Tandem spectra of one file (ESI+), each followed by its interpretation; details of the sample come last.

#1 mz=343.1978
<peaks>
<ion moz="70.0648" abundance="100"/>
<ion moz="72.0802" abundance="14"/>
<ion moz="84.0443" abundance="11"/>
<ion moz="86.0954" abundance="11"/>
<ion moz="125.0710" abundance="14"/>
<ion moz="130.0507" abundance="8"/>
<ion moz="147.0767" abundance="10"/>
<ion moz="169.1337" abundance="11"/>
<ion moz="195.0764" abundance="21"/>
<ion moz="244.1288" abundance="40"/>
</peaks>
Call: Likely formula C15H26N4O5 ([M+H]+, ion C15H27N4O5+). Confidence 0.96. Elutes at 2.5 min.
Peak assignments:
70.0648 C4H8N+
72.0802 C4H10N+
84.0443 C4H6NO+
125.0710 C6H9N2O+
130.0507 C5H8NO3+
147.0767 C5H11N2O3+
169.1337 C9H17N2O+
195.0764 C9H11N2O3+
244.1288 C10H18N3O4+ (C5H9NO lost)

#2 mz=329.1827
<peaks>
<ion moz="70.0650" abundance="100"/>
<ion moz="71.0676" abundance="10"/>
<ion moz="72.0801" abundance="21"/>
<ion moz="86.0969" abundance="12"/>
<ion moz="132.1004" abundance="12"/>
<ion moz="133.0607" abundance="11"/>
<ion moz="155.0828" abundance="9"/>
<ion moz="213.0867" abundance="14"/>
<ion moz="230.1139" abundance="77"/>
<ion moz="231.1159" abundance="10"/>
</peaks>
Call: Likely formula C14H24N4O5 ([M+H]+, ion C14H25N4O5+). Confidence 0.92. Elutes at 2.5 min.
Candidates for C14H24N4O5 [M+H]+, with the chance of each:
0.59 Val-Pro-Asn, CC(C)C(N)C(=O)N1CCCC1C(=O)NC(CC(N)=O)C(=O)O
0.41 something else
Peak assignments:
70.0650 C4H8N+
72.0801 C4H10N+
86.0969 C5H12N+
133.0607 C4H9N2O3+
213.0867 C9H13N2O4+
230.1139 C9H16N3O4+ (C5H9NO lost)

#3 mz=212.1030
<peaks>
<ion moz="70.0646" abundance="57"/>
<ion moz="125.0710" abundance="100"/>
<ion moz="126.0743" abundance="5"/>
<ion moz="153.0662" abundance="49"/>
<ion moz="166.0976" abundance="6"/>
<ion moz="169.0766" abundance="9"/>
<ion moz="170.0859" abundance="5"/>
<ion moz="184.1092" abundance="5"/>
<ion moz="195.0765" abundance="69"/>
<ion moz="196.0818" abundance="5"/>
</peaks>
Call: Likely formula C9H13N3O3 ([M+H]+, ion C9H14N3O3+). Confidence 0.95. Elutes at 2.5 min.
Candidates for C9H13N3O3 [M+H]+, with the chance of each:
0.12 NC(=O)CC1NC(=O)C2CCCN2C1=O (in silico)
0.88 something else
Peak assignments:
70.0646 C4H8N+
125.0710 C6H9N2O+ (C3H5NO2 lost)
153.0662 C7H9N2O2+ (C2H5NO lost)
166.0976 C8H12N3O+ (CH2O2 lost)
184.1092 C8H14N3O2+ (CO lost)
195.0765 C9H11N2O3+ (NH3 lost)

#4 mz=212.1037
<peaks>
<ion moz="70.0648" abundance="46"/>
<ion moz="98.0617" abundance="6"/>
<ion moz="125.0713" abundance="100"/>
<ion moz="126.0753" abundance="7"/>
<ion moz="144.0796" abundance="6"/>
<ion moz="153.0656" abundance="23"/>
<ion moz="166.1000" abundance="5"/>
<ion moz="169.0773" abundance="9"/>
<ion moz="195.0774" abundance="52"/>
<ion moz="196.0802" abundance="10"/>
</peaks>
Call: Likely formula C9H13N3O3 ([M+H]+, ion C9H14N3O3+). Confidence 0.93. Elutes at 2.5 min.
Candidates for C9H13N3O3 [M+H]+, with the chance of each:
0.12 NC(=O)CC1NC(=O)C2CCCN2C1=O (in silico)
0.88 something else
Peak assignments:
70.0648 C4H8N+
125.0713 C6H9N2O+ (C3H5NO2 lost)
153.0656 C7H9N2O2+ (C2H5NO lost)
195.0774 C9H11N2O3+ (NH3 lost)

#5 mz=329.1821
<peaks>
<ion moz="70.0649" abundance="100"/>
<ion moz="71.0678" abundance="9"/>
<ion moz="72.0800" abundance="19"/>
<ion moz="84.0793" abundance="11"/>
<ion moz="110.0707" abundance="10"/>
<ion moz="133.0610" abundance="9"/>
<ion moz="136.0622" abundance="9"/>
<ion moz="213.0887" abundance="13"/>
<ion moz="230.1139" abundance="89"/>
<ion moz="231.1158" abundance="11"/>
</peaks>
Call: Likely formula C14H24N4O5 ([M+H]+, ion C14H25N4O5+). Confidence 0.92. Elutes at 2.6 min.
Candidates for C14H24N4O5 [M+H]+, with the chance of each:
0.59 Val-Pro-Asn, CC(C)C(N)C(=O)N1CCCC1C(=O)NC(CC(N)=O)C(=O)O
0.41 something else
Peak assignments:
70.0649 C4H8N+
72.0800 C4H10N+
110.0707 C5H8N3+
133.0610 C4H9N2O3+
230.1139 C9H16N3O4+ (C5H9NO lost)

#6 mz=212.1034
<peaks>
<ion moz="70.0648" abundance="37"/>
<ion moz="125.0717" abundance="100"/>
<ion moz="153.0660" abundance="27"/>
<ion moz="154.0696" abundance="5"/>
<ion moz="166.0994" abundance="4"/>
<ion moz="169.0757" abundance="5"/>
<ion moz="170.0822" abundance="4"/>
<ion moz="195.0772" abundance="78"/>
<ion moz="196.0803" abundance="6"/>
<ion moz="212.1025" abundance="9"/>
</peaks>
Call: Likely formula C9H13N3O3 ([M+H]+, ion C9H14N3O3+). Class: Carboxylic acids and derivatives. Confidence 0.95. Elutes at 2.6 min.
Candidates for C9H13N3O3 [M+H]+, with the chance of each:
0.12 NC(=O)CC1NC(=O)C2CCCN2C1=O (in silico)
0.88 something else
Peak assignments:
70.0648 C4H8N+
125.0717 C6H9N2O+ (C3H5NO2 lost)
153.0660 C7H9N2O2+ (C2H5NO lost)
170.0822 C8H12NO3+ (CH2N2 lost)
195.0772 C9H11N2O3+ (NH3 lost)
212.1025 precursor

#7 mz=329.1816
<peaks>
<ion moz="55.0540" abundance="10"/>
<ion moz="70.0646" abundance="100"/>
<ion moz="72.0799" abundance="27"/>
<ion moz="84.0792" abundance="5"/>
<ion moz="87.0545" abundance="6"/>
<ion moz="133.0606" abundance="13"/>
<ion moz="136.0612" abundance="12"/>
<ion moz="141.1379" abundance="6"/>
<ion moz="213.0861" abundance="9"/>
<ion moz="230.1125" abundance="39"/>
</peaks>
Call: The ion is C14H25N4O5+. Another ion of the same compound would help confirm this. Confidence 0.96. Elutes at 2.6 min.
Peak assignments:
55.0540 C4H7+
70.0646 C4H8N+
72.0799 C4H10N+
87.0545 C3H7N2O+
133.0606 C4H9N2O3+
136.0612 C4H10NO4+
141.1379 C8H17N2+

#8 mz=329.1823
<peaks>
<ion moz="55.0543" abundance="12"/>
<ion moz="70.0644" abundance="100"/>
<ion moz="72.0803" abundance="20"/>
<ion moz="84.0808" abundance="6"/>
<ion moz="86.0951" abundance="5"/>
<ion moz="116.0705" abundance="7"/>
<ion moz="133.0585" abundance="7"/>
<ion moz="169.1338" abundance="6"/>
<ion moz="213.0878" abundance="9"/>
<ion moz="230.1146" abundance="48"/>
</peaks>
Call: Likely formula C14H24N4O5 ([M+H]+, ion C14H25N4O5+). Confidence 0.95. Elutes at 2.6 min.
Candidates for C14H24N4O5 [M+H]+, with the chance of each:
0.59 Val-Pro-Asn, CC(C)C(N)C(=O)N1CCCC1C(=O)NC(CC(N)=O)C(=O)O
0.41 something else
Peak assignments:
55.0543 C4H7+
70.0644 C4H8N+
72.0803 C4H10N+
84.0808 C5H10N+
116.0705 C5H10NO2+
169.1338 C9H17N2O+
213.0878 C9H13N2O4+
230.1146 C9H16N3O4+ (C5H9NO lost)

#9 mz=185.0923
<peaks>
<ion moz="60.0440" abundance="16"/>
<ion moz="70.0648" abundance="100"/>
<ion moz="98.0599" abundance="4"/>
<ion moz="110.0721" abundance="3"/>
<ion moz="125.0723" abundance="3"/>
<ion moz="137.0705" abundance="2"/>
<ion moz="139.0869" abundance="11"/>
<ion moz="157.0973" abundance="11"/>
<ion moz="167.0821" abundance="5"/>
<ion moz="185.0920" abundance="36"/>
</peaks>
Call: The ion is C8H13N2O3+. Confidence 1.00. Elutes at 2.6 min.
Candidates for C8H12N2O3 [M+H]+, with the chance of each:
0.47 O=C1NC(CO)C(=O)N2CCCC12
0.53 something else
Peak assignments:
60.0440 C2H6NO+
70.0648 C4H8N+
98.0599 C5H8NO+ (C3H5NO2 lost)
139.0869 C7H11N2O+ (CH2O2 lost)
157.0973 C7H13N2O2+ (CO lost)
167.0821 C8H11N2O2+ (H2O lost)
185.0920 precursor

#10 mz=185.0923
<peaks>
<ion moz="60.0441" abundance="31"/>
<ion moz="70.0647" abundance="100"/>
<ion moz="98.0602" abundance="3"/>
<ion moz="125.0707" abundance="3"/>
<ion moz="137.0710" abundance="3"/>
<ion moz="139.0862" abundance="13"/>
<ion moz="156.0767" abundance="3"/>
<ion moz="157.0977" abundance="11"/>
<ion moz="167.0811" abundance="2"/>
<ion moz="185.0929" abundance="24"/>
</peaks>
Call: The ion is C8H13N2O3+. Confidence 1.00. Elutes at 2.6 min.
Candidates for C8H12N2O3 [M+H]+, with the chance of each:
0.47 O=C1NC(CO)C(=O)N2CCCC12
0.53 something else
Peak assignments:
60.0441 C2H6NO+
70.0647 C4H8N+
139.0862 C7H11N2O+ (CH2O2 lost)
157.0977 C7H13N2O2+ (CO lost)
185.0929 precursor

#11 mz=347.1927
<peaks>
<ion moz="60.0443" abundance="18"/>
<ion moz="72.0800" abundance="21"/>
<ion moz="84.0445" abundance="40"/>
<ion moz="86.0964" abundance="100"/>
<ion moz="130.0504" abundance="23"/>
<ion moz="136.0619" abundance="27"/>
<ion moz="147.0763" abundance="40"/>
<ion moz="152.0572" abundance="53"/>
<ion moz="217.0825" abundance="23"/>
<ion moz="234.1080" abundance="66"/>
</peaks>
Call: Likely formula C14H26N4O6 ([M+H]+, ion C14H27N4O6+). Class: Polypeptides. Confidence 0.98. Elutes at 2.6 min.
Peak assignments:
60.0443 C2H6NO+
72.0800 C4H10N+
84.0445 C4H6NO+
86.0964 C5H12N+
130.0504 C5H8NO3+
147.0763 C5H11N2O3+
152.0572 C7H8N2O2+•
217.0825 C8H13N2O5+
234.1080 C8H16N3O5+

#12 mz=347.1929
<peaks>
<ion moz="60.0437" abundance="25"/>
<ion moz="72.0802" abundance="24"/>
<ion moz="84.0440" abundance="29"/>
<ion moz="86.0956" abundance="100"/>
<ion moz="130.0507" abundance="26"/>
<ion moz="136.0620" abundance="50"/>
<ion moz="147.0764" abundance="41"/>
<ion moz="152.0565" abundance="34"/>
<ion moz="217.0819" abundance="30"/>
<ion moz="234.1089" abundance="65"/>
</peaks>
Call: Likely formula C14H26N4O6 ([M+H]+, ion C14H27N4O6+). Class: Polypeptides. Confidence 0.97. Elutes at 2.6 min.
Peak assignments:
60.0437 C2H6NO+
72.0802 C4H10N+
84.0440 C4H6NO+
86.0956 C5H12N+
130.0507 C5H8NO3+
147.0764 C5H11N2O3+
217.0819 C8H13N2O5+
234.1089 C8H16N3O5+

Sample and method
Species: Pseudomonas aeruginosa
MS platform: timsTOF Pro
Sample metadata: material: bacterial cell pellet; time: grown to OD600 about 2; medium: LB medium; strain: isolate ZG8038581181; extract: methanol; method: reversed-phase C18 LC-MS, ESI positive, timsTOF Pro
Dataset: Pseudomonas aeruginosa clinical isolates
